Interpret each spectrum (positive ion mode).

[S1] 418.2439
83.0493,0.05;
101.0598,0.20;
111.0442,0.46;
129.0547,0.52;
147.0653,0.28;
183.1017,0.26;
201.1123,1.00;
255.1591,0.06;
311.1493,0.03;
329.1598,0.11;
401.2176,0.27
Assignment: Level 3: C20H32O8 | [M+NH4]+ | (AA-BD)2 cylic or isomer | O=C1CCCCC(=O)OCCCCOC(=O)CCCCC(=O)OCCCCO1. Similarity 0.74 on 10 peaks. Observed at 520 s.
Peaks:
- 83.0493: C5H7O+
- 101.0598: C5H9O2+
- 111.0442: C6H7O2+
- 183.1017: C10H15O3+
- 201.1123: C10H17O4+
- 255.1591: C14H23O4+
- 401.2176: C20H33O8+ (loss of NH3)

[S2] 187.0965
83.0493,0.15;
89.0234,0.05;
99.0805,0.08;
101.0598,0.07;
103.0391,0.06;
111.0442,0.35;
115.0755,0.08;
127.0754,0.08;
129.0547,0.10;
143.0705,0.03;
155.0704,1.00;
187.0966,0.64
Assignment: Composition C9H15O4+; not identified further. Confidence 0.99. Observed at 518 s.
Peaks:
- 83.0493: C5H7O+
- 89.0234: C3H5O3+ (loss of C6H10O)
- 99.0805: C6H11O+ (loss of C3H4O3)
- 101.0598: C5H9O2+ (loss of C4H6O2)
- 103.0391: C4H7O3+ (loss of C5H8O)
- 111.0442: C6H7O2+ (loss of C3H8O2)
- 115.0755: C6H11O2+ (loss of C3H4O2)
- 127.0754: C7H11O2+ (loss of C2H4O2)
- 155.0704: C8H11O3+ (loss of CH4O)
- 187.0966: C9H15O4+ (precursor)

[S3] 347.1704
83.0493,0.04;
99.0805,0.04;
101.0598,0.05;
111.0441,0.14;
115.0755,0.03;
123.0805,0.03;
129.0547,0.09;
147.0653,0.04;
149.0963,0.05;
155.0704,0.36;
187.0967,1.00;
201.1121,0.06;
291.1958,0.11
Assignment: C16H27O8+; most likely C16H26O8 as [M+H]+. No structure assigned. Confidence 0.92. Observed at 519 s.
Peaks:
- 83.0493: C5H7O+
- 101.0598: C5H9O2+
- 111.0441: C6H7O2+
- 149.0963: C10H13O+
- 155.0704: C8H11O3+
- 187.0967: C9H15O4+
- 201.1121: C10H17O4+

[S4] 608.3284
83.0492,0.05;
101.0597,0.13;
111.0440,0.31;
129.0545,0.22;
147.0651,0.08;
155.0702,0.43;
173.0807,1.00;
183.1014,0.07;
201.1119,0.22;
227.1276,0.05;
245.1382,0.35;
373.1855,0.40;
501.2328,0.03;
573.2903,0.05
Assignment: C28H50NO13+; most likely C28H46O13 as [M+NH4]+. No structure assigned. Class: Carboxylic acids and derivatives. Confidence 0.98. Observed at 521 s.
Chance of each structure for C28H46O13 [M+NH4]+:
- 19% O=C(O)CCCCC(=O)OCCCCOC(=O)CCCCC(=O)OCCCCOC(=O)CCCCC(=O)OCCO (in silico)
- 81% not listed
Peaks:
- 83.0492: C5H7O+
- 101.0597: C5H9O2+
- 111.0440: C6H7O2+
- 155.0702: C8H11O3+
- 173.0807: C8H13O4+
- 183.1014: C10H15O3+
- 201.1119: C10H17O4+
- 227.1276: C12H19O4+
- 245.1382: C12H21O5+
- 373.1855: C18H29O8+
- 573.2903: C28H45O12+ (loss of H2O + NH3)

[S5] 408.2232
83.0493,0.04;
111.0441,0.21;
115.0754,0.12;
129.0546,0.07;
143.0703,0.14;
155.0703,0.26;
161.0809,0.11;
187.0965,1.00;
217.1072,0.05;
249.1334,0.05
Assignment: C18H34NO9+; most likely C18H30O9 as [M+NH4]+. No structure assigned. Confidence 0.99. Observed at 517 s.
Chance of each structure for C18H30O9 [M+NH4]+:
- 16% COC(=O)CCCCC(=O)OCCOCCOC(=O)CCCCC(=O)OC (in silico)
- 5% CCCC(C(=O)OC)C(=O)OCCOCCOC(=O)C(CCC)C(=O)OC
- 5% COC(=O)C(C(=O)OCCOCCOC(=O)C(C(=O)OC)C(C)C)C(C)C
- 74% not listed
Peaks:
- 83.0493: C5H7O+
- 111.0441: C6H7O2+
- 115.0754: C6H11O2+
- 143.0703: C7H11O3+
- 155.0703: C8H11O3+
- 161.0809: C7H13O4+
- 187.0965: C9H15O4+
- 217.1072: C10H17O5+
- 249.1334: C11H21O6+

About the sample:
Source given for the study: environmental samples
MS platform: Q Exactive
Study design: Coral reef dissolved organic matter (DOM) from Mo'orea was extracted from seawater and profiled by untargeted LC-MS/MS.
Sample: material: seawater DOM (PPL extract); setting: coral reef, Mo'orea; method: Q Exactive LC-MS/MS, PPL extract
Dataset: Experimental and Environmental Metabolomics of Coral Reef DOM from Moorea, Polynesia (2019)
